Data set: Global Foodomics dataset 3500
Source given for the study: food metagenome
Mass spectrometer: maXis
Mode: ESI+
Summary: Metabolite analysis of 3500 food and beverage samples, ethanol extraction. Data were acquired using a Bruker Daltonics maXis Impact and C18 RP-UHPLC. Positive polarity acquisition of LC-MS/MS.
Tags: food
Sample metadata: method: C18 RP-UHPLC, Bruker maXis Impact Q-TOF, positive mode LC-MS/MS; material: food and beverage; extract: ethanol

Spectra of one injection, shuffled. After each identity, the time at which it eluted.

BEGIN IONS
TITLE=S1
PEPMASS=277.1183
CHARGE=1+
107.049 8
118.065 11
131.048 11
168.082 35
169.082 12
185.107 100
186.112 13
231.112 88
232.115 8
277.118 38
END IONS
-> Likely formula C14H16N2O4 ([M+H]+, ion C14H17N2O4+). Likely class: Carboxylic acids and derivatives. RT = 0.81 min.
Peak assignments: 277.118 precursor | 231.112 C13H15N2O2+ (loss of CH2O2) | 185.107 C12H13N2+ (loss of C2H4O4) | 131.048 C9H7O+ (loss of C5H10N2O3) | 118.065 C8H8N+ (loss of C6H9NO4) | 107.049 C7H7O+ (loss of C7H10N2O3)
Possible structures for C14H16N2O4 [M+H]+ (probability): N#CCCC(NC(Cc1ccccc1)C(=O)O)C(=O)O (in silico), p=0.16 | something else, p=0.84

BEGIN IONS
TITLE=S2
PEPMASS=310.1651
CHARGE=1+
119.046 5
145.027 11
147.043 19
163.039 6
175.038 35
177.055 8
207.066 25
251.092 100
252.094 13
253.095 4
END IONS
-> C16H24NO5, [M]+: Sinapine or an isomer (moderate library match). COc1cc(C=CC(=O)OCC[N+](C)(C)C)cc(OC)c1O. Belongs to Phenylpropanoids and polyketides / Cinnamic acids and derivatives. RT = 3.12 min.
Peak assignments: 251.092 C13H15O5+ (loss of C3H9N) | 207.066 C11H11O4+ (loss of C5H13NO) | 163.039 C9H7O3+ (loss of C7H17NO2) | 147.043 C9H7O2+ (loss of C7H17NO3)

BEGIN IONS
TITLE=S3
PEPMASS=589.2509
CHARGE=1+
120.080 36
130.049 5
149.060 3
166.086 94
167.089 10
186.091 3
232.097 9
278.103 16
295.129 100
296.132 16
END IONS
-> Composition C28H37N4O10+; not identified further. Likely class: Carboxylic acids and derivatives. RT = 1.45 min.
Peak assignments: 278.103 C14H16NO5+ | 232.097 C13H14NO3+ | 166.086 C9H12NO2+ | 130.049 C5H8NO3+ | 120.080 C8H10N+

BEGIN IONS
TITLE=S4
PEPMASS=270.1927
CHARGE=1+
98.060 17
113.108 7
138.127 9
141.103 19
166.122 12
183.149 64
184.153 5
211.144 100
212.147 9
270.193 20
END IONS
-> Likely formula C12H23N5O2 ([M+H]+, ion C12H24N5O2+). Likely class: Carboxylic acids and derivatives. RT = 0.83 min.
Peak assignments: 270.193 precursor | 211.144 C11H19N2O2+ (loss of CH5N3) | 183.149 C10H19N2O+ (loss of C2H5N3O) | 166.122 C10H16NO+ (loss of C2H8N4O) | 138.127 C9H16N+ (loss of C3H8N4O2) | 113.108 C6H13N2+ (loss of C6H11N3O2) | 98.060 C5H8NO+ (loss of C7H16N4O)
Possible structures for C12H23N5O2 [M+H]+ (probability): cyclo(L-Leu-Arg), CC(C)CC1NC(=O)C(CCCNC(=N)N)NC1=O, p=0.44 | CCC(C)C1NC(=O)C(CCCNC(=N)N)NC1=O (in silico), p=0.07 | something else, p=0.49

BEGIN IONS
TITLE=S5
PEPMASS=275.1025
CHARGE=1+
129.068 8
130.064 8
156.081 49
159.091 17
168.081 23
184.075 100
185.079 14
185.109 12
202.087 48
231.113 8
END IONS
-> Level 4: C14H14N2O4 | [M+H]+. RT = 1.59 min.
Peak assignments: 231.113 C13H15N2O2+ (loss of CO2) | 202.087 C12H12NO2+ (loss of C2H3NO2) | 184.075 C12H10NO+ (loss of C2H5NO3) | 168.081 C12H10N+ (loss of C2H5NO4) | 159.091 C10H11N2+ (loss of C4H4O4) | 156.081 C11H10N+ (loss of C3H5NO4) | 130.064 C9H8N+ (loss of C5H7NO4)

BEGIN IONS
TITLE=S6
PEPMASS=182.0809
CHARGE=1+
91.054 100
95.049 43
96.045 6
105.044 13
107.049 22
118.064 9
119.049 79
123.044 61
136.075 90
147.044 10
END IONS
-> C9H11NO3, seen as [M+H]+. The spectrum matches Tyrosine, NC(Cc1ccc(O)cc1)C(=O)O (MSI level 2). No standard was run, so an isomer is possible. Compound class: Organic acids and derivatives > Carboxylic acids and derivatives. RT = 0.35 min.
Peak assignments: 147.044 C9H7O2+ (loss of H2O + NH3) | 136.075 C8H10NO+ tyrosine immonium | 123.044 C7H7O2+ (loss of C2H5NO) | 119.049 C8H7O+ (loss of CH5NO2) | 118.064 C8H8N+ (loss of CH2O2 + H2O) | 107.049 C7H7O+ hydroxybenzyl | 95.049 C6H7O+ from *c1ccc(O)cc1 | 91.054 C7H7+ benzyl/tropylium

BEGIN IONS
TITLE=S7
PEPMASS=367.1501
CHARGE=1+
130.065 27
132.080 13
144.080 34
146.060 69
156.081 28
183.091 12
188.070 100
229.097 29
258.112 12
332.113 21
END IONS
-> C17H22N2O7, seen as [M+H]+. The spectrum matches 1-beta-D-Glucopyranosyl-L-tryptophan, NC(Cc1cn(C2OC(CO)C(O)C(O)C2O)c2ccccc12)C(=O)O (MSI level 2). Compound class: Nucleosides, nucleotides, and analogues > Nucleoside and nucleotide analogues. RT = 0.82 min.
Peak assignments: 332.113 C17H18NO6+ (loss of H2O + NH3) | 258.112 C15H16NO3+ (loss of C2H7NO4) | 229.097 C13H13N2O2+ (loss of C4H10O5) | 188.070 C11H10NO2+ (loss of C6H13NO5) | 183.091 C12H11N2+ (loss of C5H12O7) | 156.081 C11H10N+ | 146.060 C9H8NO+ | 144.080 C10H10N+ | 132.080 C9H10N+ | 130.065 C9H8N+ indolylmethyl (quinolinium)

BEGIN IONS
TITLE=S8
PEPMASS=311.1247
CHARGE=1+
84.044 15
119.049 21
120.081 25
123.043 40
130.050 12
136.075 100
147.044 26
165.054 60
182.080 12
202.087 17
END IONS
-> Formula C14H18N2O6, ion [M+H]+. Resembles Glutamyltyrosine (NC(CCC(=O)NC(Cc1ccc(O)cc1)C(=O)O)C(=O)O) but not peak for peak; possibly an isomer. Compound class: Carboxylic acids and derivatives. RT = 0.55 min.
Peak assignments: 202.087 C12H12NO2+ (loss of C2H7NO4) | 182.080 C9H12NO3+ (loss of C5H7NO3) | 165.054 C9H9O3+ (loss of C5H10N2O3) | 147.044 C9H7O2+ (loss of C5H12N2O4) | 136.075 C8H10NO+ (loss of C6H9NO5) | 130.050 C5H8NO3+ (loss of C9H11NO3) | 123.043 C7H7O2+ (loss of C7H12N2O4) | 119.049 C8H7O+ (loss of C6H12N2O5) | 84.044 C4H6NO+

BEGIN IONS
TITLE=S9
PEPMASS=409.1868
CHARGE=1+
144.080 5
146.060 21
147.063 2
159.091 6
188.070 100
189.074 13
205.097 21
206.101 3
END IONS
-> Composition C22H25N4O4+; not identified further. Likely class: Indoles and derivatives. RT = 0.89 min.
Peak assignments: 205.097 C11H13N2O2+ | 188.070 C11H10NO2+ | 159.091 C10H11N2+ | 146.060 C9H8NO+ | 144.080 C10H10N+
Possible structures for C11H12N2O2 [2M+H]+ (probability): Tryptophan, NC(Cc1c[nH]c2ccccc12)C(=O)O, p=0.30 | something else, p=0.70

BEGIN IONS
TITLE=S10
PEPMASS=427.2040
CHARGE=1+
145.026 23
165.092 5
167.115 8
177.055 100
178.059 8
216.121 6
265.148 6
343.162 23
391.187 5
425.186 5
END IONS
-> Likely formula C20H30N2O8 ([M+H]+, ion C20H31N2O8+). Likely class: Cinnamic acids and derivatives. RT = 2.00 min.
Peak assignments: 391.187 C20H27N2O6+ (loss of 2 H2O) | 343.162 C19H23N2O4+ (loss of CH8O4) | 216.121 C10H18NO4+ | 177.055 C10H9O3+ | 145.026 C9H5O2+
Possible structures for C20H30N2O8 [M+H]+ (probability): COc1cc(C=CC(=O)NCCCCNCC(=O)C(O)C(O)C(O)CO)ccc1O (in silico), p=0.21 | something else, p=0.79

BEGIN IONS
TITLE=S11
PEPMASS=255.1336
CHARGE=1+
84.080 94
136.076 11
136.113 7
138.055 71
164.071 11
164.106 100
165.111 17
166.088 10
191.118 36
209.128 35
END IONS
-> Likely formula C12H18N2O4 ([M+H]+, ion C12H19N2O4+). Likely class: Carboxylic acids and derivatives. RT = 2.35 min.
Peak assignments: 209.128 C11H17N2O2+ (loss of CH2O2) | 191.118 C11H15N2O+ (loss of CH2O2 + H2O) | 164.106 C10H14NO+ (loss of C2H5NO3) | 164.071 C9H10NO2+ (loss of C3H9NO2) | 138.055 C7H8NO2+ (loss of C5H11NO2) | 136.076 C8H10NO+ (loss of C4H9NO3) | 84.080 C5H10N+ (loss of C7H9NO4)
Possible structures for C12H18N2O4 [M+H]+ (probability): Pyridosine, Cc1cc(=O)c(O)cn1CCCCC(N)C(=O)O, p=0.09 | Furosine, NC(CCCCNCC(=O)c1ccco1)C(=O)O, p=0.05 | Cc1cc(O)n(CCCCC(N)C(=O)O)c1C=O, p=0.04 | something else, p=0.82

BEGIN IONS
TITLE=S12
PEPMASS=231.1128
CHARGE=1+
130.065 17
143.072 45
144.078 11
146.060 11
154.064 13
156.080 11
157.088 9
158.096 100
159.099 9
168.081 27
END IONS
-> [M+H]+, C13H14N2O2, CC1NC(C(=O)O)Cc2c1[nH]c1ccccc21, Tetrahydroharman-3-carboxylic acid [level 2] A positional isomer or stereoisomer could give the same spectrum. Belongs to Harmala alkaloids. RT = 1.88 min.
Peak assignments: 168.081 C12H10N+ (loss of CH5NO2) | 158.096 C11H12N+ (loss of C2H3NO2) | 156.080 C11H10N+ (loss of C2H5NO2) | 154.064 C11H8N+ (loss of C2H7NO2) | 146.060 C9H8NO+ (loss of C4H7NO) | 130.065 C9H8N+ indolylmethyl (quinolinium)

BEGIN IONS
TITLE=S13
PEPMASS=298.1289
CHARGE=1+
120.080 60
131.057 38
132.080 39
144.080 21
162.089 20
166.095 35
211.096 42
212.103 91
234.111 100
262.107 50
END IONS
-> Likely formula C14H19NO6 ([M+H]+, ion C14H20NO6+). Likely class: Carboxylic acids and derivatives. RT = 0.62 min.
Peak assignments: 262.107 C14H16NO4+ (loss of 2 H2O) | 234.111 C13H16NO3+ (loss of CH2O2 + H2O) | 211.096 C11H15O4+ (loss of C3H5NO2) | 162.089 C10H12NO+ (loss of C4H8O5) | 144.080 C10H10N+ (loss of C4H10O6) | 132.080 C9H10N+ (loss of C5H10O6) | 120.080 C8H10N+ (loss of C6H10O6)
Possible structures for C14H19NO6 [M+H]+ (probability): O=C(O)C(Cc1ccccc1)NCC1(O)OCC(O)C1O, p=0.28 | O=CC(NC(Cc1ccccc1)C(=O)O)C(O)C(O)CO (in silico), p=0.05 | O=C(O)C(Cc1ccccc1)N=CC(O)C(O)C(O)CO (in silico), p=0.03 | something else, p=0.64

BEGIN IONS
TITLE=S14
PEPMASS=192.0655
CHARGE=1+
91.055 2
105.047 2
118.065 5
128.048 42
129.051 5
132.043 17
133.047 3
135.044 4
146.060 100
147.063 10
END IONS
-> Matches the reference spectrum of (2-oxo-2,3-dihydro-1H-indol-3-yl)acetic acid. Formula C10H9NO3, ion [M+H]+, structure O=C(O)CC1C(O)=Nc2ccccc21. The isomer 2-oxo-1,2,3,4-tetrahydroquinoline-4-carboxylic acid (O=C1CC(C(=O)O)c2ccccc2N1) fits about as well. Class: Indoles and derivatives. RT = 2.92 min.
Peak assignments: 146.060 C9H8NO+ (loss of CH2O2) | 132.043 C8H6NO+ (loss of C2H4O2) | 128.048 C9H6N+ (loss of CH2O2 + H2O) | 118.065 C8H8N+ (loss of C2H2O3) | 91.055 C7H7+ (loss of C3H3NO3)

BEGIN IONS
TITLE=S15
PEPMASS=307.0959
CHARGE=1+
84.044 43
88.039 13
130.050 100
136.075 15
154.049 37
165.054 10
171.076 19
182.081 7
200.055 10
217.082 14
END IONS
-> Composition C11H19N2O6S+; not identified further. Likely class: Carboxylic acids and derivatives. RT = 0.34 min.
Peak assignments: 217.082 C8H13N2O5+ (loss of C3H6OS) | 200.055 C8H10NO5+ (loss of C3H9NOS) | 182.081 C9H12NO3+ (loss of C2H7NO3S) | 171.076 C7H11N2O3+ (loss of C4H8O3S) | 165.054 C9H9O3+ (loss of C2H10N2O3S) | 154.049 C7H8NO3+ (loss of C4H11NO3S) | 136.075 C8H10NO+ (loss of C3H9NO5S) | 130.050 C5H8NO3+ (loss of C6H11NO3S) | 88.039 C3H6NO2+ | 84.044 C4H6NO+
Possible structures for C11H18N2O6S [M+H]+ (probability): Glutamyl-S-(C3H5)-Cysteine sulfoxide, CC=C[S+]([O-])CC(NC(=O)CCC(N)C(=O)O)C(=O)O, p=0.26 | something else, p=0.74

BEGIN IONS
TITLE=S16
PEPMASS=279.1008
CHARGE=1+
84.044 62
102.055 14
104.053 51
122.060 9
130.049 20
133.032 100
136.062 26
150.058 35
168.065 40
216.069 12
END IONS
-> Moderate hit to gamma-Glutamylmethionine, CSCCC(NC(=O)CCC(N)C(=O)O)C(=O)O; C10H18N2O5S as [M+H]+. The formula is firmer than the structure. Belongs to Carboxylic acids and derivatives. RT = 0.48 min.
Peak assignments: 216.069 C9H14NO3S+ (loss of CH5NO2) | 168.065 C8H10NO3+ (loss of C2H9NO2S) | 150.058 C5H12NO2S+ (loss of C5H7NO3) | 133.032 C5H9O2S+ (loss of C5H10N2O3) | 130.049 C5H8NO3+ (loss of C5H11NO2S) | 122.060 C7H8NO+ (loss of C3H11NO4S) | 104.053 C4H10NS+ (loss of C6H9NO5) | 102.055 C4H8NO2+ (loss of C6H11NO3S) | 84.044 C4H6NO+ (loss of C6H13NO4S)

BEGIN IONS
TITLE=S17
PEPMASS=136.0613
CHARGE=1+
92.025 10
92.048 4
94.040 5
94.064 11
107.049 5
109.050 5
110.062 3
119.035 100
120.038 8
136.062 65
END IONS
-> Composition C5H6N5+; not identified further. Likely class: Imidazopyrimidines. RT = 0.32 min.
Peak assignments: 136.062 precursor | 119.035 C5H3N4+ (loss of NH3) | 109.050 C4H5N4+ (loss of HCN) | 94.040 C4H4N3+ (loss of CH2N2) | 92.025 C4H2N3+ (loss of CH4N2)

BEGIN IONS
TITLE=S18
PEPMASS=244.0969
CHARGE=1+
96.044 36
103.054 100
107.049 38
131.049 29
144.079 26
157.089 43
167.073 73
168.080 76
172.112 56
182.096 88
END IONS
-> Likely formula C14H13NO3 ([M+H]+, ion C14H14NO3+). RT = 2.67 min.
Peak assignments: 182.096 C13H12N+ (loss of CH2O3) | 172.112 C12H14N+ (loss of C2O3) | 168.080 C12H10N+ (loss of C2H4O3) | 144.079 C10H10N+ (loss of C4H4O3) | 131.049 C9H7O+ (loss of C5H7NO2) | 107.049 C7H7O+ (loss of C7H7NO2) | 103.054 C8H7+ (loss of C6H7NO3) | 96.044 C5H6NO+ (loss of C9H8O2)
Possible structures (probability): 3-phenyl-2-pyridin-2-yloxypropanoic acid, O=C(O)C(Cc1ccccc1)Oc1ccccn1 as [M+H]+, p=0.15 | 2-(2-formylpyrrol-1-yl)-3-phenylpropanoic acid, O=Cc1cccn1C(Cc1ccccc1)C(=O)O as [M+H]+, p=0.06 | 2-(3-hydroxypyridin-1-ium-1-yl)-3-phenylpropanoate, O=C(O)C(Cc1ccccc1)[n+]1cccc(O)c1 as [M]+, p=0.04 | 3-(4-oxo-1-pyridinyl)-2-phenylpropanoic acid, O=C(O)C(Cn1ccc(=O)cc1)c1ccccc1 as [M+H]+, p=0.04 | something else, p=0.71

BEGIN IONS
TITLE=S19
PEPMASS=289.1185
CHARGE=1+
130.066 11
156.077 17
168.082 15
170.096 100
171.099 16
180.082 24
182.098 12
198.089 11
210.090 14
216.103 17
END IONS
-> Likely formula C15H16N2O4 ([M+H]+, ion C15H17N2O4+). RT = 2.68 min.
Peak assignments: 216.103 C13H14NO2+ (loss of C2H3NO2) | 210.090 C14H12NO+ (loss of CH5NO3) | 198.089 C13H12NO+ (loss of C2H5NO3) | 170.096 C12H12N+ (loss of C3H5NO4) | 168.082 C12H10N+ (loss of C3H7NO4) | 130.066 C9H8N+ (loss of C6H9NO4)
Possible structures for C15H16N2O4 [M+H]+ (probability): O=C(O)CCC1NC(C(=O)O)Cc2c1[nH]c1ccccc21, p=0.49 | O=C(O)CCC1(C(=O)O)NCCc2c1[nH]c1ccccc21, p=0.09 | something else, p=0.42

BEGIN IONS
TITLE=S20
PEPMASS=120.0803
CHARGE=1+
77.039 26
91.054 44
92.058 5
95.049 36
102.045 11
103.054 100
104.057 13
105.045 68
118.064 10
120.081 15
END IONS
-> Composition C8H10N+; not identified further. May be an in-source fragment. RT = 0.50 min.
Peak assignments: 120.081 precursor | 103.054 C8H7+ (loss of NH3) | 91.054 C7H7+ (loss of CH3N) | 77.039 C6H5+ (loss of C2H5N)

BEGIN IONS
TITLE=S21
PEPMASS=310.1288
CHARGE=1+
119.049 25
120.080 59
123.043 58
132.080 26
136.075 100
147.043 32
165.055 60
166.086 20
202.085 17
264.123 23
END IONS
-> Composition C15H20NO6+; not identified further. Likely class: Carboxylic acids and derivatives. RT = 0.53 min.
Peak assignments: 264.123 C14H18NO4+ (loss of CH2O2) | 202.085 C12H12NO2+ (loss of C3H8O4) | 166.086 C9H12NO2+ (loss of C6H8O4) | 165.055 C9H9O3+ (loss of C6H11NO3) | 147.043 C9H7O2+ (loss of C6H13NO4) | 136.075 C8H10NO+ (loss of C7H10O5) | 132.080 C9H10N+ (loss of C6H10O6) | 123.043 C7H7O2+ (loss of C8H13NO4) | 120.080 C8H10N+ (loss of C7H10O6) | 119.049 C8H7O+ (loss of C7H13NO5)

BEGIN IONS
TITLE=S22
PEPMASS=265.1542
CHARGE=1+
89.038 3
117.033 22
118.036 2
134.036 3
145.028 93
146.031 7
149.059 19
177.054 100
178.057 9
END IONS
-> C14H20N2O3, seen as [M+H]+. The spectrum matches Feruloylputrescine, COc1cc(C=CC(=O)NCCCCN)ccc1O (MSI level 2). Isomers are not excluded. Compound class: Phenylpropanoids and polyketides > Cinnamic acids and derivatives. RT = 2.02 min.
Peak assignments: 177.054 C10H9O3+ feruloyl acylium | 149.059 C9H9O2+ from *C=Cc1ccc(O)c(OC)c1 | 145.028 C9H5O2+ (loss of C5H16N2O) | 117.033 C8H5O+ (loss of C6H16N2O2) | 89.038 C7H5+ (loss of C7H16N2O3)
